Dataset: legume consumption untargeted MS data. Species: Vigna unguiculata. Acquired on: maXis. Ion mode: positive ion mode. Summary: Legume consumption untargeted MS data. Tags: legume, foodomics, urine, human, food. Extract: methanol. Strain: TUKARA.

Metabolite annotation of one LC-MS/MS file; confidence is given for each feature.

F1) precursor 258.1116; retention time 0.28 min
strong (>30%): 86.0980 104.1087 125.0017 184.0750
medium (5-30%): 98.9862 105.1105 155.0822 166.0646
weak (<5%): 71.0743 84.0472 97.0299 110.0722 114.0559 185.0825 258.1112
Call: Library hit: Glycero-3-phosphocholine; C8H20NO6P; [M+H]+; C[N+](C)(C)CCOP(=O)([O-])OCC(O)CO. Ambiguous: LPE O-3:0 (CCCOCC(O)COP(=O)(O)OCCN) fits too. Class: Lipids and lipid-like molecules > Glycerophospholipids.
Fragment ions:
- 258.1112 C8H21NO6P+ (precursor)
- 184.0750 C5H15NO4P+ (C3H6O2 lost)
- 166.0646 C5H13NO3P+ (C3H8O3 lost)
- 125.0017 C2H6O4P+ (C6H15NO2 lost)
- 104.1087 C5H14NO+ (C3H7O5P lost)
- 98.9862 H4O4P+ (C8H17NO2 lost)
- 86.0980 C5H12N+ (C3H9O6P lost)

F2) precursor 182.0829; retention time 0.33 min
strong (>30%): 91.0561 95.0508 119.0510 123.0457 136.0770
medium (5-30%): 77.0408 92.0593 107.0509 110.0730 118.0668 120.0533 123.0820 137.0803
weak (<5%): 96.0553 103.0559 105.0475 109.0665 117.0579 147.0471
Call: Putatively Tyrosine (C9H11NO3, [M+H]+): NC(Cc1ccc(O)cc1)C(=O)O. Belongs to Organic acids and derivatives / Carboxylic acids and derivatives.
Fragment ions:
- 136.0770 C8H10NO+ tyrosine immonium
- 119.0510 C8H7O+ (CH5NO2 lost)
- 107.0509 C7H7O+ hydroxybenzyl
- 95.0508 C6H7O+ (C3H5NO2 lost)
- 91.0561 C7H7+ benzyl/tropylium
- 77.0408 C6H5+ phenyl

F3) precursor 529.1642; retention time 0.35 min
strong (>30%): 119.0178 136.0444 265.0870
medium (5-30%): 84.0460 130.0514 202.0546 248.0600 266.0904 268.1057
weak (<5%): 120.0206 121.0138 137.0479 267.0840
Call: Composition C18H33N4O10S2+; not identified further. Class: Carboxylic acids and derivatives.
Fragment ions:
- 202.0546 C8H12NO3S+
- 136.0444 C4H10NO2S+
- 130.0514 C5H8NO3+
- 119.0178 C4H7O2S+
- 84.0460 C4H6NO+

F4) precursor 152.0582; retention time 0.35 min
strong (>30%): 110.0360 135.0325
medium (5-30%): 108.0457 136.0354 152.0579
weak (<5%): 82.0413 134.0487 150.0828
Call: Composition C5H6N5O+; not identified further.
Fragment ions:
- 152.0579 C5H6N5O+ (precursor)
- 135.0325 C5H3N4O+ (NH3 lost)
- 110.0360 C4H4N3O+ (CH2N2 lost)

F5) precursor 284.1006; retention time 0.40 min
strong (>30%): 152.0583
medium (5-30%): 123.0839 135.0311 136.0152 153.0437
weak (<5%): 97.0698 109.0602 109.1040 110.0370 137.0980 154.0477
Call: Likely formula C10H13N5O5 ([M+H]+, ion C10H14N5O5+). Class: Purine nucleosides.
Fragment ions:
- 152.0583 C5H6N5O+ (C5H8O4 lost)
Structure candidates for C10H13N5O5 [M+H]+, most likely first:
- Guanosine, Nc1nc2c(ncn2C2OC(CO)C(O)C2O)c(=O)[nH]1: 42%
- none of these: 58%

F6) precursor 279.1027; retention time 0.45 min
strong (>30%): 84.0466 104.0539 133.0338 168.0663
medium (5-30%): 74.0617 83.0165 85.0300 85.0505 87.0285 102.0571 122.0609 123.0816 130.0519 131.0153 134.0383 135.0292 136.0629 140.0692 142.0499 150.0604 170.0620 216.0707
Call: Tentative: gamma-Glutamylmethionine (C10H18N2O5S, [M+H]+), CSCCC(NC(=O)CCC(N)C(=O)O)C(=O)O, or a close isomer. Compound class: Organic acids and derivatives / Carboxylic acids and derivatives.
Fragment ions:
- 216.0707 C9H14NO3S+ (CH5NO2 lost)
- 168.0663 C8H10NO3+ (C2H9NO2S lost)
- 150.0604 C5H12NO2S+ (C5H7NO3 lost)
- 133.0338 C5H9O2S+ (C5H10N2O3 lost)
- 130.0519 C5H8NO3+ (C5H11NO2S lost)
- 122.0609 C7H8NO+ (C3H11NO4S lost)
- 104.0539 C4H10NS+ (C6H9NO5 lost)
- 102.0571 C4H8NO2+ (C6H11NO3S lost)
- 87.0285 C4H7S+ (C6H12N2O5 lost)
- 85.0300 C4H5O2+ (C6H14N2O3S lost)
- 84.0466 C4H6NO+ (C6H13NO4S lost)
- 74.0617 C3H8NO+

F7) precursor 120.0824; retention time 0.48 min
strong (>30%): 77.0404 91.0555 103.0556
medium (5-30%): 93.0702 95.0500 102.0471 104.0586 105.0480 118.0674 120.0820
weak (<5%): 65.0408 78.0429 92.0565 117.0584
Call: Composition C8H10N+; not identified further.
Fragment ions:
- 120.0820 C8H10N+ (precursor)
- 103.0556 C8H7+ (NH3 lost)
- 93.0702 C7H9+ (HCN lost)
- 91.0555 C7H7+ (CH3N lost)
- 77.0404 C6H5+ (C2H5N lost)

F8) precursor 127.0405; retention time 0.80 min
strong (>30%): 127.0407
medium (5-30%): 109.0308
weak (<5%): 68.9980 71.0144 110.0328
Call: Composition C6H7O3+; not identified further.
Fragment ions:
- 127.0407 C6H7O3+ (precursor)
- 109.0308 C6H5O2+ (H2O lost)
- 71.0144 C3H3O2+ (C3H4O lost)
- 68.9980 C3HO2+ (C3H6O lost)

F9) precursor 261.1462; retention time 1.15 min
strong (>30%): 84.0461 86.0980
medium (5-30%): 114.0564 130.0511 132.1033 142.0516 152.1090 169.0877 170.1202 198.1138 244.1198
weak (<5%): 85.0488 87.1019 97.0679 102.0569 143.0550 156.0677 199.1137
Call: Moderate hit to gamma-Glutamylleucine, CC(C)CC(NC(=O)CCC(N)C(=O)O)C(=O)O; C11H20N2O5 as [M+H]+. The formula is firmer than the structure. Compound class: Organic acids and derivatives > Carboxylic acids and derivatives.
Fragment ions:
- 244.1198 C11H18NO5+ (NH3 lost)
- 198.1138 C10H16NO3+ (CH5NO2 lost)
- 170.1202 C9H16NO2+ (C2H5NO3 lost)
- 169.0877 C9H13O3+ (C2H8N2O2 lost)
- 152.1090 C9H14NO+ (C2H7NO4 lost)
- 142.0516 C6H8NO3+ (C5H13NO2 lost)
- 132.1033 C6H14NO2+ (C5H7NO3 lost)
- 130.0511 C5H8NO3+ (C6H13NO2 lost)
- 102.0569 C4H8NO2+ (C7H13NO3 lost)
- 86.0980 C5H12N+ (C6H9NO5 lost)
- 84.0461 C4H6NO+ (C7H15NO4 lost)

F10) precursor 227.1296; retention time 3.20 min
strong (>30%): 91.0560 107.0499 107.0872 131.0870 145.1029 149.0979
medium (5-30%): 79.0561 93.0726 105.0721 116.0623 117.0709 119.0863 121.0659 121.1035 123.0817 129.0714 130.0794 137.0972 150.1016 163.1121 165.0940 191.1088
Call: [M+H]+, C12H18O4, C(=O)(O)CC1CCC(=O)C1CC=CCCO, 12-hydroxyjasmonic acid [level 2] A positional isomer or stereoisomer could give the same spectrum. Compound class: Fatty Acyls.
Fragment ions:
- 191.1088 C12H15O2+ (2 H2O lost)
- 165.0940 C10H13O2+ (C2H6O2 lost)
- 163.1121 C11H15O+ (CH2O2 + H2O lost)
- 149.0979 C10H13O+ (C2H6O3 lost)
- 145.1029 C11H13+ (CH6O4 lost)
- 137.0972 C9H13O+ (C3H6O3 lost)
- 131.0870 C10H11+ (C2H8O4 lost)
- 129.0714 C10H9+ (C2H10O4 lost)
- 121.1035 C9H13+ (C3H6O4 lost)
- 121.0659 C8H9O+ (C4H10O3 lost)
- 119.0863 C9H11+ (C3H8O4 lost)
- 117.0709 C9H9+ (C3H10O4 lost)
- 107.0872 C8H11+ (C4H8O4 lost)
- 107.0499 C7H7O+ (C5H12O3 lost)
- 105.0721 C8H9+ (C4H10O4 lost)
- 93.0726 C7H9+ (C5H10O4 lost)
- 91.0560 C7H7+ (C5H12O4 lost)
- 79.0561 C6H7+ (C6H12O4 lost)

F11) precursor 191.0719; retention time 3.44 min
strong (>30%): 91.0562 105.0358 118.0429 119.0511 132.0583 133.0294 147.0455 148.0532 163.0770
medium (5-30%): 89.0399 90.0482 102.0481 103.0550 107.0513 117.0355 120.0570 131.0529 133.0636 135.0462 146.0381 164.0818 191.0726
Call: Composition C11H11O3+; not identified further. Class: Cinnamic acids and derivatives.
Fragment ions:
- 191.0726 C11H11O3+ (precursor)
- 163.0770 C10H11O2+ (CO lost)
- 147.0455 C9H7O2+ (C2H4O lost)
- 135.0462 C8H7O2+ (C3H4O lost)
- 133.0294 C8H5O2+ (C3H6O lost)
- 119.0511 C8H7O+ (C3H4O2 lost)
- 117.0355 C8H5O+ (C3H6O2 lost)
- 107.0513 C7H7O+ (C4H4O2 lost)
- 105.0358 C7H5O+ (C4H6O2 lost)
- 103.0550 C8H7+ (C3H4O3 lost)
- 91.0562 C7H7+ (C4H4O3 lost)
- 89.0399 C7H5+ (C4H6O3 lost)

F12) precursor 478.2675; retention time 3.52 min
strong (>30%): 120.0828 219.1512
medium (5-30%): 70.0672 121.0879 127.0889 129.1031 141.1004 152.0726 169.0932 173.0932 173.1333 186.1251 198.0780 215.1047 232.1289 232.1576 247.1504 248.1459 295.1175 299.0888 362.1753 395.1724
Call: Likely formula C23H35N5O6 ([M+H]+, ion C23H36N5O6+). Class: Polypeptides.
Fragment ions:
- 362.1753 C18H24N3O5+ (C5H12N2O lost)
- 295.1175 C15H19O6+ (C8H17N5 lost)
- 248.1459 C18H18N+
- 247.1504 C19H19+
- 219.1512 C13H19N2O+
- 215.1047 C9H15N2O4+
- 186.1251 C8H16N3O2+
- 173.1333 C13H17+
- 173.0932 C7H13N2O3+
- 152.0726 C8H10NO2+
- 129.1031 C6H13N2O+
- 127.0889 C6H11N2O+
- 120.0828 C8H10N+
- 70.0672 C4H8N+
Structure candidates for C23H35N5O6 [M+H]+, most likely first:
- CC(C)C(NC(=O)C(CC(N)=O)NC(=O)C(NC(=O)C(N)Cc1ccccc1)C(C)C)C(=O)O (in silico): 8%
- CC(C)C(N)C(=O)NC(Cc1ccccc1)C(=O)NC(CC(N)=O)C(=O)NC(C(=O)O)C(C)C (in silico): 3%
- none of these: 89%

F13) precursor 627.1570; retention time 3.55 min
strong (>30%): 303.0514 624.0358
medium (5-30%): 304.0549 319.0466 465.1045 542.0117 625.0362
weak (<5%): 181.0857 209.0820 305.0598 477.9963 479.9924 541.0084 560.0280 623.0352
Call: Composition C27H31O17+; not identified further. Class: Flavonoids.
Fragment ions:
- 465.1045 C21H21O12+ (C6H10O5 lost)
- 319.0466 C15H11O8+
- 303.0514 C15H11O7+
Structure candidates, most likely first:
- Delphinidin 3,5-diglucoside, OCC1OC(Oc2cc3c(OC4OC(CO)C(O)C(O)C4O)cc(O)cc3[o+]c2-c2cc(O)c(O)c(O)c2)C(O)C(O)C1O as [M]+: 18%
- q-Gal-glu, O=c1c(OC2OC(CO)C(O)C(O)C2O)c(-c2ccc(O)c(O)c2)oc2cc(OC3OC(CO)C(O)C(O)C3O)cc(O)c12 as [M+H]+: 8%
- none of these: 74%

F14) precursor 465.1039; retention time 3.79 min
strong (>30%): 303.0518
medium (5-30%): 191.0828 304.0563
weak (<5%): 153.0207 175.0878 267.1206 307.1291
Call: Composition C21H21O12+; not identified further. Class: Flavonoids.
Fragment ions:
- 303.0518 C15H11O7+ (C6H10O5 lost)

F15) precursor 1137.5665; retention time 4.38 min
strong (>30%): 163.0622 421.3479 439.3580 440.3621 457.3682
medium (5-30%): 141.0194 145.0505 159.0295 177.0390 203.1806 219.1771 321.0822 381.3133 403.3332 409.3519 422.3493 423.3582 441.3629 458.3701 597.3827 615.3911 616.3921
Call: Likely formula C54H88O25 ([M+H]+, ion C54H89O25+). Class: Prenol lipids.
Fragment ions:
- 457.3682 C30H49O3+
- 439.3580 C30H47O2+
- 421.3479 C30H45O+
- 409.3519 C29H45O+
- 219.1771 C15H23O+
- 203.1806 C15H23+
- 163.0622 C6H11O5+
- 159.0295 C6H7O5+
- 145.0505 C6H9O4+
- 141.0194 C6H5O4+

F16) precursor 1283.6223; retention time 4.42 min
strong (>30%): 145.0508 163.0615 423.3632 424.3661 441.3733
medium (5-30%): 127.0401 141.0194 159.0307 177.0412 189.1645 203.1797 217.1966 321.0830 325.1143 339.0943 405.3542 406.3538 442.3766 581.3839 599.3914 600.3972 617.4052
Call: Composition C60H99O29+; not identified further. Class: Prenol lipids.
Fragment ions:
- 441.3733 C30H49O2+
- 423.3632 C30H47O+
- 405.3542 C30H45+
- 339.0943 C12H19O11+
- 217.1966 C16H25+
- 203.1797 C15H23+
- 189.1645 C14H21+
- 177.0412 C6H9O6+
- 163.0615 C6H11O5+
- 159.0307 C6H7O5+
- 145.0508 C6H9O4+
- 141.0194 C6H5O4+
- 127.0401 C6H7O3+

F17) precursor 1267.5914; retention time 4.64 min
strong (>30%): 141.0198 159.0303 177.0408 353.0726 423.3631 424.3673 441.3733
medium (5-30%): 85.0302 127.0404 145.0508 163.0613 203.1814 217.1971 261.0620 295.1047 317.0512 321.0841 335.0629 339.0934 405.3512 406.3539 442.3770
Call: Composition C59H95O29+; not identified further. Class: Prenol lipids.
Fragment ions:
- 441.3733 C30H49O2+
- 423.3631 C30H47O+
- 405.3512 C30H45+
- 335.0629 C12H15O11+
- 321.0841 C12H17O10+
- 295.1047 C11H19O9+
- 261.0620 C10H13O8+
- 217.1971 C16H25+
- 203.1814 C15H23+
- 177.0408 C6H9O6+
- 163.0613 C6H11O5+
- 159.0303 C6H7O5+
- 145.0508 C6H9O4+
- 141.0198 C6H5O4+
- 127.0404 C6H7O3+
- 85.0302 C4H5O2+

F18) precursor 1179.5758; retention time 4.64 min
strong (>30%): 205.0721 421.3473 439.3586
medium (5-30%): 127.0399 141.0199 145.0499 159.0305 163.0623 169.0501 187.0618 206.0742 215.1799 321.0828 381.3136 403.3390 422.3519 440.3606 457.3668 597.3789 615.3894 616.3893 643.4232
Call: Likely formula C56H90O26 ([M+H]+, ion C56H91O26+).
Fragment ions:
- 439.3586 C30H47O2+
- 421.3473 C30H45O+
- 403.3390 C30H43+
- 215.1799 C16H23+
- 205.0721 C8H13O6+
- 187.0618 C8H11O5+
- 169.0501 C8H9O4+
- 163.0623 C6H11O5+
- 159.0305 C6H7O5+
- 145.0499 C6H9O4+
- 141.0199 C6H5O4+
- 127.0399 C6H7O3+

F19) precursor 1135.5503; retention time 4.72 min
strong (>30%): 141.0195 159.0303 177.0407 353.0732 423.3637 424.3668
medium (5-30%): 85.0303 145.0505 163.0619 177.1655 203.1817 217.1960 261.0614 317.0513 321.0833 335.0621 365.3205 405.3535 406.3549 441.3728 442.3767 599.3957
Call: Likely formula C54H86O25 ([M+H]+, ion C54H87O25+). Class: Prenol lipids.
Fragment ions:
- 441.3728 C30H49O2+
- 423.3637 C30H47O+
- 405.3535 C30H45+
- 365.3205 C27H41+
- 321.0833 C12H17O10+
- 261.0614 C10H13O8+
- 217.1960 C16H25+
- 203.1817 C15H23+
- 177.1655 C13H21+
- 177.0407 C6H9O6+
- 163.0619 C6H11O5+
- 159.0303 C6H7O5+
- 145.0505 C6H9O4+
- 141.0195 C6H5O4+
- 85.0303 C4H5O2+

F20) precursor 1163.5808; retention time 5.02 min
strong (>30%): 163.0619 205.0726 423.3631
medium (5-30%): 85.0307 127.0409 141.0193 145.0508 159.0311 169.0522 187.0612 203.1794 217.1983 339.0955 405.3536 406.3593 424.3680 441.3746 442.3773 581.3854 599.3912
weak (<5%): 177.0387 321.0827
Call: Composition C56H91O25+; not identified further.
Fragment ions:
- 441.3746 C30H49O2+
- 423.3631 C30H47O+
- 405.3536 C30H45+
- 339.0955 C12H19O11+
- 217.1983 C16H25+
- 205.0726 C8H13O6+
- 203.1794 C15H23+
- 187.0612 C8H11O5+
- 169.0522 C8H9O4+
- 163.0619 C6H11O5+
- 159.0311 C6H7O5+
- 145.0508 C6H9O4+
- 141.0193 C6H5O4+
- 127.0409 C6H7O3+
- 85.0307 C4H5O2+
